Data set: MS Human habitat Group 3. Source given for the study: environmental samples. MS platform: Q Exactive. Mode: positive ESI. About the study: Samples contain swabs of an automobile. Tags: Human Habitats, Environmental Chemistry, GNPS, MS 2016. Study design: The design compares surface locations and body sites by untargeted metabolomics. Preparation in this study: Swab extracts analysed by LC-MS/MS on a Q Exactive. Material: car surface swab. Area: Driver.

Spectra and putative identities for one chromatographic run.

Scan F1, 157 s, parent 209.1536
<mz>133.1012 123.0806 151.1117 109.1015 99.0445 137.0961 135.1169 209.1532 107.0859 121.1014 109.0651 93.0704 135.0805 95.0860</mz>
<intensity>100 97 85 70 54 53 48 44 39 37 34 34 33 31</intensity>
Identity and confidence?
Composition C13H21O2+; not identified further. Estimated probability 1.00.
Peak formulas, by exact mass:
- 209.1532 = C13H21O2+ precursor
- 151.1117 = C10H15O+
- 137.0961 = C9H13O+
- 135.1169 = C10H15+
- 135.0805 = C9H11O+
- 123.0806 = C8H11O+
- 121.1014 = C9H13+
- 109.1015 = C8H13+
- 109.0651 = C7H9O+
- 107.0859 = C8H11+
- 99.0445 = C5H7O2+
- 95.0860 = C7H11+
- 93.0704 = C7H9+

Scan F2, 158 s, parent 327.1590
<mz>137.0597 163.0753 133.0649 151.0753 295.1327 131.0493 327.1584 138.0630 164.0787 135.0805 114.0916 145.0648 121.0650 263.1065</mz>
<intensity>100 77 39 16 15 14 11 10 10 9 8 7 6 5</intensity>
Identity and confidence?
Composition C20H23O4+; not identified further. Estimated probability 1.00.
Peak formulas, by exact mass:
- 327.1584 = C20H23O4+ precursor
- 295.1327 = C19H19O3+
- 263.1065 = C18H15O2+
- 163.0753 = C10H11O2+
- 151.0753 = C9H11O2+
- 145.0648 = C10H9O+
- 137.0597 = C8H9O2+
- 135.0805 = C9H11O+
- 133.0649 = C9H9O+
- 131.0493 = C9H7O+
- 121.0650 = C8H9O+

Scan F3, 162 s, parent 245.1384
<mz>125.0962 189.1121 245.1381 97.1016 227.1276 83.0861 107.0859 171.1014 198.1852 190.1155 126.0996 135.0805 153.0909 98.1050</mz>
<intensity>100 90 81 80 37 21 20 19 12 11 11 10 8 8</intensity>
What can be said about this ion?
Composition C12H21O5+; not identified further. Estimated probability 0.99.
Peak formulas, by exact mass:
- 245.1381 = C12H21O5+ precursor
- 227.1276 = C12H19O4+
- 189.1121 = C9H17O4+
- 171.1014 = C9H15O3+
- 153.0909 = C9H13O2+
- 135.0805 = C9H11O+
- 125.0962 = C8H13O+
- 107.0859 = C8H11+
- 97.1016 = C7H13+
- 83.0861 = C6H11+

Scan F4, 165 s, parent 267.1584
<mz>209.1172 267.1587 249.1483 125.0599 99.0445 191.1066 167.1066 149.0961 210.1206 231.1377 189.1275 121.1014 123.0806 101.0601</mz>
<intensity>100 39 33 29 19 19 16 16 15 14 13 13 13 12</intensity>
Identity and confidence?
Composition C15H23O4+; not identified further. Estimated probability 1.00.
Peak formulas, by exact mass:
- 267.1587 = C15H23O4+ precursor
- 249.1483 = C15H21O3+
- 231.1377 = C15H19O2+
- 209.1172 = C12H17O3+
- 191.1066 = C12H15O2+
- 189.1275 = C13H17O+
- 167.1066 = C10H15O2+
- 149.0961 = C10H13O+
- 125.0599 = C7H9O2+
- 123.0806 = C8H11O+
- 121.1014 = C9H13+
- 101.0601 = C5H9O2+
- 99.0445 = C5H7O2+

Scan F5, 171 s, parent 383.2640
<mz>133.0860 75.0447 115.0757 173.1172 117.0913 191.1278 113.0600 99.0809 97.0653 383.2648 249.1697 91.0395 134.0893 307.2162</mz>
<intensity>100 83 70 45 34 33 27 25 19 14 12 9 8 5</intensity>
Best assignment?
Likely formula C18H38O8 ([M+H]+, ion C18H39O8+). Class: Organooxygen compounds. Estimated probability 0.91.
Peak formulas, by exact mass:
- 383.2648 = C18H39O8+ precursor
- 249.1697 = C12H25O5+
- 191.1278 = C9H19O4+
- 173.1172 = C9H17O3+
- 117.0913 = C6H13O2+
- 115.0757 = C6H11O2+
- 113.0600 = C6H9O2+
- 99.0809 = C6H11O+
- 97.0653 = C6H9O+
- 91.0395 = C3H7O3+
- 75.0447 = C3H7O2+

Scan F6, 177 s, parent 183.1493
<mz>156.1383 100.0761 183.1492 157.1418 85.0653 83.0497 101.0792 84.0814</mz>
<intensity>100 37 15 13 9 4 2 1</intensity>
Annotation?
Composition C10H19N2O+; not identified further. Estimated probability 1.00.
Peak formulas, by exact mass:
- 183.1492 = C10H19N2O+ precursor
- 156.1383 = C9H18NO+
- 100.0761 = C5H10NO+
- 85.0653 = C5H9O+

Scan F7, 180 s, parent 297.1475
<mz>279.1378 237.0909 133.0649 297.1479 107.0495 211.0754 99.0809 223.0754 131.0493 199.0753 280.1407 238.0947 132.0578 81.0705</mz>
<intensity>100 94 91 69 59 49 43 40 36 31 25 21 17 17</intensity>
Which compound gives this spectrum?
Likely formula C19H20O3 ([M+H]+, ion C19H21O3+). Estimated probability 0.96.
Peak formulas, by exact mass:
- 297.1479 = C19H21O3+ precursor
- 279.1378 = C19H19O2+
- 237.0909 = C16H13O2+
- 223.0754 = C15H11O2+
- 211.0754 = C14H11O2+
- 199.0753 = C13H11O2+
- 133.0649 = C9H9O+
- 132.0578 = C9H8O+•
- 131.0493 = C9H7O+
- 107.0495 = C7H7O+
- 99.0809 = C6H11O+
- 81.0705 = C6H9+

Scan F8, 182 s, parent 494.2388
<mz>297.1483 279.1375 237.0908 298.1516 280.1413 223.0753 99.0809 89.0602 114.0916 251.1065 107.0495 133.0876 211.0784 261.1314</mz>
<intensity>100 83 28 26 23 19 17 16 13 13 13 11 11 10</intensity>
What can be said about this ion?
Likely formula C25H32O9 ([M+NH4]+, ion C25H36NO9+). Estimated probability 0.98.
Peak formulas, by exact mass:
- 297.1483 = C19H21O3+
- 251.1065 = C17H15O2+
- 237.0908 = C16H13O2+
- 223.0753 = C15H11O2+
- 107.0495 = C7H7O+
- 99.0809 = C6H11O+
- 89.0602 = C4H9O2+

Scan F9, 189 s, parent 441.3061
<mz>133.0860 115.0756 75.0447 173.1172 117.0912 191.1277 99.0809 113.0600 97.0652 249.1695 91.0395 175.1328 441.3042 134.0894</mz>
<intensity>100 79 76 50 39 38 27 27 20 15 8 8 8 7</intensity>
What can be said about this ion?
Likely formula C21H44O9 ([M+H]+, ion C21H45O9+). Class: Organooxygen compounds. Estimated probability 0.98.
Peak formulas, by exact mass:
- 441.3042 = C21H45O9+ precursor
- 249.1695 = C12H25O5+
- 191.1277 = C9H19O4+
- 175.1328 = C9H19O3+
- 173.1172 = C9H17O3+
- 117.0912 = C6H13O2+
- 115.0756 = C6H11O2+
- 113.0600 = C6H9O2+
- 99.0809 = C6H11O+
- 97.0652 = C6H9O+
- 91.0395 = C3H7O3+
- 75.0447 = C3H7O2+

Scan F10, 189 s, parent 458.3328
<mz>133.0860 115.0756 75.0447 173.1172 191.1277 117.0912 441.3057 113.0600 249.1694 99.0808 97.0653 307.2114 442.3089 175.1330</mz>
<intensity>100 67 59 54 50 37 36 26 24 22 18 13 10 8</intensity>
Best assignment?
Likely formula C21H44O9 ([M+NH4]+, ion C21H48NO9+). Class: Organooxygen compounds. Estimated probability 0.98.
Peak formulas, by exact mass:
- 441.3057 = C21H45O9+
- 249.1694 = C12H25O5+
- 191.1277 = C9H19O4+
- 175.1330 = C9H19O3+
- 173.1172 = C9H17O3+
- 117.0912 = C6H13O2+
- 115.0756 = C6H11O2+
- 113.0600 = C6H9O2+
- 99.0808 = C6H11O+
- 97.0653 = C6H9O+
- 75.0447 = C3H7O2+

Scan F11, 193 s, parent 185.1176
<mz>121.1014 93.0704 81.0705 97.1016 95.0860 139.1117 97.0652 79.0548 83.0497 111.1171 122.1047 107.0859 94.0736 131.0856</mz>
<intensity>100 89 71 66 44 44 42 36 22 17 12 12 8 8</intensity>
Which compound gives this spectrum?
Likely formula C10H16O3 ([M+H]+, ion C10H17O3+). Estimated probability 0.87.
Peak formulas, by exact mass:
- 139.1117 = C9H15O+
- 131.0856 = C10H11+
- 121.1014 = C9H13+
- 111.1171 = C8H15+
- 107.0859 = C8H11+
- 97.1016 = C7H13+
- 97.0652 = C6H9O+
- 95.0860 = C7H11+
- 93.0704 = C7H9+
- 83.0497 = C5H7O+
- 81.0705 = C6H9+
- 79.0548 = C6H7+

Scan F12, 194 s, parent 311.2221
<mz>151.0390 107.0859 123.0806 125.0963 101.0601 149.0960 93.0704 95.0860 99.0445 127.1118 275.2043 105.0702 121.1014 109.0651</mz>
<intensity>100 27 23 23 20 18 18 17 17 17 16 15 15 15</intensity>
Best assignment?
Composition C18H31O4+; not identified further. Estimated probability 0.99.
Peak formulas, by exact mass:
- 151.0390 = C8H7O3+
- 149.0960 = C10H13O+
- 127.1118 = C8H15O+
- 125.0963 = C8H13O+
- 123.0806 = C8H11O+
- 121.1014 = C9H13+
- 109.0651 = C7H9O+
- 107.0859 = C8H11+
- 105.0702 = C8H9+
- 101.0601 = C5H9O2+
- 99.0445 = C5H7O2+
- 95.0860 = C7H11+
- 93.0704 = C7H9+

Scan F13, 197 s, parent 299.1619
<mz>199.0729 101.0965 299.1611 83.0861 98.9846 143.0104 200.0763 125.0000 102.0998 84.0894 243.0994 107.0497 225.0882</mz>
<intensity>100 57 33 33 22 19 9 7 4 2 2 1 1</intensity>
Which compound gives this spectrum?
[M+H]+ of C12H27O6P. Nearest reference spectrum Bis(2-butoxyethyl) hydrogen phosphate, C(COCCCC)OP(=O)(O)OCCOCCCC; the fit is partial, so an isomer is as likely.
Peak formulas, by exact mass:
- 299.1611 = C12H28O6P+ precursor
- 243.0994 = C8H20O6P+
- 199.0729 = C6H16O5P+
- 143.0104 = C2H8O5P+
- 101.0965 = C6H13O+
- 98.9846 = H4O4P+
- 83.0861 = C6H11+

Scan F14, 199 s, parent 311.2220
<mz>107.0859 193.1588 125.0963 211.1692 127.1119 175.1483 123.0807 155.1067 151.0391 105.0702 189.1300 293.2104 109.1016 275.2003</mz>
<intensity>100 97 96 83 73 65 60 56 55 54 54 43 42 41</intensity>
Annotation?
Composition C18H31O4+; not identified further. Estimated probability 1.00.
Peak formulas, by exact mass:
- 293.2104 = C18H29O3+
- 275.2003 = C18H27O2+
- 211.1692 = C13H23O2+
- 193.1588 = C13H21O+
- 175.1483 = C13H19+
- 155.1067 = C9H15O2+
- 151.0391 = C8H7O3+
- 127.1119 = C8H15O+
- 125.0963 = C8H13O+
- 123.0807 = C8H11O+
- 109.1016 = C8H13+
- 107.0859 = C8H11+
- 105.0702 = C8H9+

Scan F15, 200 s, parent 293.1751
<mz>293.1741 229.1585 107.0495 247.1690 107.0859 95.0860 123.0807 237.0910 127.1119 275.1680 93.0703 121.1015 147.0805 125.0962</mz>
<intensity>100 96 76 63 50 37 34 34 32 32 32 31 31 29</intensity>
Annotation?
Likely formula C17H24O4 ([M+H]+, ion C17H25O4+). Estimated probability 0.91.
Peak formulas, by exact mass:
- 293.1741 = C17H25O4+ precursor
- 247.1690 = C16H23O2+
- 229.1585 = C16H21O+
- 147.0805 = C10H11O+
- 127.1119 = C8H15O+
- 125.0962 = C8H13O+
- 123.0807 = C8H11O+
- 121.1015 = C9H13+
- 107.0859 = C8H11+
- 107.0495 = C7H7O+
- 95.0860 = C7H11+
- 93.0703 = C7H9+
Structure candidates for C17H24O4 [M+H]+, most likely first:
- CC1(C(=O)O)CCCC2(C)C1CCC1=CC(=O)CCC12O: 33%
- Aquilarabietic acid K, CC1(C(=O)O)CCCC2(C)C3CCC(=O)CC3C(=O)CC12: 3%
- something else: 64%

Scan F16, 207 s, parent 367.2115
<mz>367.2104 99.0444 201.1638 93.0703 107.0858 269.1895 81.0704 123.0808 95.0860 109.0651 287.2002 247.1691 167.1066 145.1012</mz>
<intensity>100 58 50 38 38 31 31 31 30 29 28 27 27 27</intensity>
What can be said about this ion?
Tentative composition C20H31O6+. Estimated probability 0.67.
Peak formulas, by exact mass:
- 367.2104 = C20H31O6+ precursor
- 287.2002 = C19H27O2+
- 269.1895 = C19H25O+
- 247.1691 = C16H23O2+
- 201.1638 = C15H21+
- 167.1066 = C10H15O2+
- 145.1012 = C11H13+
- 123.0808 = C8H11O+
- 109.0651 = C7H9O+
- 107.0858 = C8H11+
- 99.0444 = C5H7O2+
- 95.0860 = C7H11+
- 93.0703 = C7H9+
- 81.0704 = C6H9+

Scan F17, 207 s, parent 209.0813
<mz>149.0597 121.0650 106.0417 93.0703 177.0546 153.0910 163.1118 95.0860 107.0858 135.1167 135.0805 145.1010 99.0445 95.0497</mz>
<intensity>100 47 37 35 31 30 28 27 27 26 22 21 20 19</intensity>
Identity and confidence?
Composition C11H13O4+; not identified further. Estimated probability 1.00.
Peak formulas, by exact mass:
- 177.0546 = C10H9O3+
- 153.0910 = C9H13O2+
- 149.0597 = C9H9O2+
- 135.0805 = C9H11O+
- 121.0650 = C8H9O+
- 107.0858 = C8H11+
- 106.0417 = C7H6O+•
- 99.0445 = C5H7O2+
- 95.0860 = C7H11+
- 95.0497 = C6H7O+
- 93.0703 = C7H9+

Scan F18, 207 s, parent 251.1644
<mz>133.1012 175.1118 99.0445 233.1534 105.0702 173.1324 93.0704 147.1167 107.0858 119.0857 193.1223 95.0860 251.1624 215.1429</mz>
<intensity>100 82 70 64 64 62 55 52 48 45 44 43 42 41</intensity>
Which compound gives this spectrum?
Composition C15H23O3+; not identified further. Estimated probability 1.00.
Peak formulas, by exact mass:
- 251.1624 = C15H23O3+ precursor
- 233.1534 = C15H21O2+
- 215.1429 = C15H19O+
- 193.1223 = C12H17O2+
- 175.1118 = C12H15O+
- 173.1324 = C13H17+
- 147.1167 = C11H15+
- 119.0857 = C9H11+
- 107.0858 = C8H11+
- 105.0702 = C8H9+
- 99.0445 = C5H7O2+
- 95.0860 = C7H11+
- 93.0704 = C7H9+

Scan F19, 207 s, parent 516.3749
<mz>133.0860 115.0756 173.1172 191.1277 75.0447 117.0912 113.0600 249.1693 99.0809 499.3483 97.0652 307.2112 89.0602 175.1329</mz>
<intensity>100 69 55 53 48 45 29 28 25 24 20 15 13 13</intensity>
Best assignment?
Likely formula C24H50O10 ([M+NH4]+, ion C24H54NO10+). Estimated probability 0.95.
Peak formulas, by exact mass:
- 499.3483 = C24H51O10+
- 249.1693 = C12H25O5+
- 191.1277 = C9H19O4+
- 175.1329 = C9H19O3+
- 173.1172 = C9H17O3+
- 117.0912 = C6H13O2+
- 115.0756 = C6H11O2+
- 113.0600 = C6H9O2+
- 99.0809 = C6H11O+
- 97.0652 = C6H9O+
- 89.0602 = C4H9O2+
- 75.0447 = C3H7O2+

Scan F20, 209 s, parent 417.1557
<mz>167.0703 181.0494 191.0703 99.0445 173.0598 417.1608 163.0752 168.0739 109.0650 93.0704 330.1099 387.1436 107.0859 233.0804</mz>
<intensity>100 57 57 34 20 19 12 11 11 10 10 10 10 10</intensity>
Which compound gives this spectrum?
Composition C22H25O8+; not identified further. Estimated probability 0.96.
Peak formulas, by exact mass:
- 387.1436 = C21H23O7+
- 330.1099 = C18H18O6+•
- 233.0804 = C13H13O4+
- 191.0703 = C11H11O3+
- 181.0494 = C9H9O4+
- 173.0598 = C11H9O2+
- 167.0703 = C9H11O3+
- 163.0752 = C10H11O2+
- 109.0650 = C7H9O+
- 107.0859 = C8H11+
- 99.0445 = C5H7O2+
- 93.0704 = C7H9+

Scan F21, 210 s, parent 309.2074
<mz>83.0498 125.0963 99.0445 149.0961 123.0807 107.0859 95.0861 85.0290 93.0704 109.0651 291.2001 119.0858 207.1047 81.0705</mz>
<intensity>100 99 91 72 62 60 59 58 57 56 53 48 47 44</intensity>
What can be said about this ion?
Composition C18H29O4+; not identified further. Estimated probability 1.00.
Peak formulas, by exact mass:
- 149.0961 = C10H13O+
- 125.0963 = C8H13O+
- 123.0807 = C8H11O+
- 119.0858 = C9H11+
- 109.0651 = C7H9O+
- 107.0859 = C8H11+
- 99.0445 = C5H7O2+
- 95.0861 = C7H11+
- 93.0704 = C7H9+
- 85.0290 = C4H5O2+
- 83.0498 = C5H7O+
- 81.0705 = C6H9+

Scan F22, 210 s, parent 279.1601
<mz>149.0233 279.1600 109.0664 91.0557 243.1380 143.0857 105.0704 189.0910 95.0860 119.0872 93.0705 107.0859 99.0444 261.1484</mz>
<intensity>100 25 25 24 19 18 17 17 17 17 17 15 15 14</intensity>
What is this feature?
Likely formula C16H22O4 ([M+H]+, ion C16H23O4+). Estimated probability 1.00.
Peak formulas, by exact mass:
- 279.1600 = C16H23O4+ precursor
- 261.1484 = C16H21O3+
- 243.1380 = C16H19O2+
- 189.0910 = C12H13O2+
- 149.0233 = C8H5O3+
- 143.0857 = C11H11+
- 107.0859 = C8H11+
- 105.0704 = C8H9+
- 99.0444 = C5H7O2+
- 95.0860 = C7H11+
- 93.0705 = C7H9+
Structure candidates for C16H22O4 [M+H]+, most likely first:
- Dibutyl phthalate, CCCCOC(=O)c1ccccc1C(=O)OCCCC: 30%
- Diisobutyl phthalate, CC(C)COC(=O)c1ccccc1C(=O)OCC(C)C: 14%
- something else: 56%

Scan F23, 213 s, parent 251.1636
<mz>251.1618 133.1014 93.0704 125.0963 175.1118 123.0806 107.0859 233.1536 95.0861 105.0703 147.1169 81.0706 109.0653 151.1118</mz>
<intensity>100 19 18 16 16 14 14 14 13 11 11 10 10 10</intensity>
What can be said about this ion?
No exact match. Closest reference: 2-Methyl-6-methylidene-9-propan-2-yl-11-oxatricyclo[6.2.1.01,5]undecan-8-ol, C=C1CC2(O)OC3(CC2C(C)C)C(C)CCC13 ([M+H-H2O]+ 219.1743), shifted by +31.9898 (+O2). That gives C15H23O3+. The formula is firmer than the structure.
Peak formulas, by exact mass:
- 251.1618 = C15H23O3+ precursor
- 233.1536 = C15H21O2+
- 147.1169 = C11H15+
- 123.0806 = C8H11O+
- 109.0653 = C7H9O+
- 107.0859 = C8H11+
- 105.0703 = C8H9+
- 95.0861 = C7H11+
- 93.0704 = C7H9+
- 81.0706 = C6H9+

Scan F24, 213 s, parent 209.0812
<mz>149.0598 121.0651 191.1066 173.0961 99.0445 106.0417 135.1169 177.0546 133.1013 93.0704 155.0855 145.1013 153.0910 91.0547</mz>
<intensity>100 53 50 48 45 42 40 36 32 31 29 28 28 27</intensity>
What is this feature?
Composition C11H13O4+; not identified further. Estimated probability 1.00.
Peak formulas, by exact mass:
- 177.0546 = C10H9O3+
- 153.0910 = C9H13O2+
- 149.0598 = C9H9O2+
- 121.0651 = C8H9O+
- 106.0417 = C7H6O+•
- 99.0445 = C5H7O2+
- 93.0704 = C7H9+
- 91.0547 = C7H7+

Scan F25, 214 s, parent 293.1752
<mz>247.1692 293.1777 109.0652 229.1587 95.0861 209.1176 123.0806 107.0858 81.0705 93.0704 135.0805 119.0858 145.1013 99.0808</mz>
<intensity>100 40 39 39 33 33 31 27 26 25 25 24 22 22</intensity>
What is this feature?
Composition C17H25O4+; not identified further. Estimated probability 0.99.
Peak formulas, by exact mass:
- 293.1777 = C17H25O4+ precursor
- 247.1692 = C16H23O2+
- 229.1587 = C16H21O+
- 209.1176 = C12H17O3+
- 145.1013 = C11H13+
- 135.0805 = C9H11O+
- 123.0806 = C8H11O+
- 119.0858 = C9H11+
- 109.0652 = C7H9O+
- 107.0858 = C8H11+
- 99.0808 = C6H11O+
- 95.0861 = C7H11+
- 93.0704 = C7H9+
- 81.0705 = C6H9+

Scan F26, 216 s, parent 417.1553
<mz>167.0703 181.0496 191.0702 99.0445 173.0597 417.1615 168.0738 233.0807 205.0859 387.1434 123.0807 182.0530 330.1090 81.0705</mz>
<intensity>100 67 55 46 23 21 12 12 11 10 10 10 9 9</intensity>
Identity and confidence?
Composition C22H25O8+; not identified further. Estimated probability 0.96.
Peak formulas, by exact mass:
- 387.1434 = C21H23O7+
- 233.0807 = C13H13O4+
- 205.0859 = C12H13O3+
- 191.0702 = C11H11O3+
- 181.0496 = C9H9O4+
- 173.0597 = C11H9O2+
- 167.0703 = C9H11O3+
- 123.0807 = C8H11O+
- 99.0445 = C5H7O2+
- 81.0705 = C6H9+

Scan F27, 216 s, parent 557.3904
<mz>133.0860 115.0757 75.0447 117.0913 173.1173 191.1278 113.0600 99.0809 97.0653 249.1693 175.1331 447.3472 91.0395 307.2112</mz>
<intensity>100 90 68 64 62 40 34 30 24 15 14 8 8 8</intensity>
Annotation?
Likely formula C27H56O11 ([M+H]+, ion C27H57O11+). Estimated probability 0.96.
Peak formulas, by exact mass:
- 307.2112 = C15H31O6+
- 249.1693 = C12H25O5+
- 191.1278 = C9H19O4+
- 175.1331 = C9H19O3+
- 173.1173 = C9H17O3+
- 117.0913 = C6H13O2+
- 115.0757 = C6H11O2+
- 113.0600 = C6H9O2+
- 99.0809 = C6H11O+
- 97.0653 = C6H9O+
- 91.0395 = C3H7O3+
- 75.0447 = C3H7O2+

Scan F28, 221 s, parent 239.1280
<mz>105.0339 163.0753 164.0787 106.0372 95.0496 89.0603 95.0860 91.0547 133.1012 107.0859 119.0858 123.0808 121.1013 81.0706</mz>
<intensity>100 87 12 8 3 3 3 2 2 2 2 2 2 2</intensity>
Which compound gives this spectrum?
Likely formula C13H18O4 ([M+H]+, ion C13H19O4+). Class: Benzene and substituted derivatives. Estimated probability 0.96.
Peak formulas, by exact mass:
- 163.0753 = C10H11O2+
- 105.0339 = C7H5O+

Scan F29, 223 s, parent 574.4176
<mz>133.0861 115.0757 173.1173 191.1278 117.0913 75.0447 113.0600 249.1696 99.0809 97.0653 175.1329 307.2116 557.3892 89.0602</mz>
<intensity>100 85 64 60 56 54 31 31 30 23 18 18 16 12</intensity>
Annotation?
Likely formula C27H56O11 ([M+NH4]+, ion C27H60NO11+). Estimated probability 0.92.
Peak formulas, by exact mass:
- 557.3892 = C27H57O11+
- 307.2116 = C15H31O6+
- 249.1696 = C12H25O5+
- 191.1278 = C9H19O4+
- 175.1329 = C9H19O3+
- 173.1173 = C9H17O3+
- 117.0913 = C6H13O2+
- 115.0757 = C6H11O2+
- 113.0600 = C6H9O2+
- 99.0809 = C6H11O+
- 97.0653 = C6H9O+
- 89.0602 = C4H9O2+
- 75.0447 = C3H7O2+

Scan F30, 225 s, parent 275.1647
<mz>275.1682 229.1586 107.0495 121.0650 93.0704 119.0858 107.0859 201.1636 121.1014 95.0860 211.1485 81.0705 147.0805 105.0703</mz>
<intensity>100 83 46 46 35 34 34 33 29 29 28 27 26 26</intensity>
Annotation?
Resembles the [M+H]+ spectrum of 7-ethenyl-1,4a,7-trimethyl-6-oxo-2,3,4,8,8a,9,10,10a-octahydrophenanthrene-1-carboxylic acid (C=CC1(C)CC2CCC3C(C)(C(=O)O)CCCC3(C)C2=CC1=O, m/z 317.2111); the precursor differs by -C3H6. Likely C17H22O3, observed as [M+H]+. Treat the relationship as a lead only.
Peak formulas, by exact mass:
- 229.1586 = C16H21O+
- 211.1485 = C16H19+
- 201.1636 = C15H21+
- 147.0805 = C10H11O+
- 121.1014 = C9H13+
- 121.0650 = C8H9O+
- 119.0858 = C9H11+
- 107.0859 = C8H11+
- 107.0495 = C7H7O+
- 105.0703 = C8H9+
- 95.0860 = C7H11+
- 93.0704 = C7H9+
- 81.0705 = C6H9+

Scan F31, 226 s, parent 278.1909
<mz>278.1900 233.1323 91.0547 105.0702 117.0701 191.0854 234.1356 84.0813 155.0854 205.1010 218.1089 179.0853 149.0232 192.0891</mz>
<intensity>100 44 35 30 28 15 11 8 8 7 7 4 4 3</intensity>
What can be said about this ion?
Composition C20H24N+; not identified further. Class: Dibenzocycloheptenes. Estimated probability 1.00.
Peak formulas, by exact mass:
- 278.1900 = C20H24N+ precursor
- 233.1323 = C18H17+
- 218.1089 = C17H14+•
- 205.1010 = C16H13+
- 191.0854 = C15H11+
- 179.0853 = C14H11+
- 155.0854 = C12H11+
- 117.0701 = C9H9+
- 105.0702 = C8H9+
- 91.0547 = C7H7+
- 84.0813 = C5H10N+

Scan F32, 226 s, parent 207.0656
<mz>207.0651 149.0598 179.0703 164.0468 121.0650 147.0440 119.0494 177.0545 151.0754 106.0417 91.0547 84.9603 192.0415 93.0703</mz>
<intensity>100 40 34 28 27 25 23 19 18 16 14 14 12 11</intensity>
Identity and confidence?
Composition C11H11O4+; not identified further. Estimated probability 1.00.
Peak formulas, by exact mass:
- 207.0651 = C11H11O4+ precursor
- 192.0415 = C10H8O4+•
- 179.0703 = C10H11O3+
- 177.0545 = C10H9O3+
- 164.0468 = C9H8O3+•
- 151.0754 = C9H11O2+
- 149.0598 = C9H9O2+
- 147.0440 = C9H7O2+
- 121.0650 = C8H9O+
- 119.0494 = C8H7O+
- 106.0417 = C7H6O+•
- 93.0703 = C7H9+
- 91.0547 = C7H7+
Structure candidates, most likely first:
- 4-(hydroxymethyl)-5,7-dimethoxy-3H-2-benzofuran-1-one, COc1cc(OC)c2c(c1CO)COC2=O as [M+H-H2O]+: 7%
- 5,7-dimethoxy-1-benzofuran-2-carbaldehyde, COc1cc(OC)c2oc(C=O)cc2c1 as [M+H]+: 4%
- something else: 89%

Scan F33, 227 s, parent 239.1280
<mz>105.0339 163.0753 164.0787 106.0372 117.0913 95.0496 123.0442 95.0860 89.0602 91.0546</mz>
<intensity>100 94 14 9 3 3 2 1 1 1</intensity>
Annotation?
Likely formula C13H18O4 ([M+H]+, ion C13H19O4+). Class: Benzene and substituted derivatives. Estimated probability 0.97.
Peak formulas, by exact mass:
- 163.0753 = C10H11O2+
- 105.0339 = C7H5O+
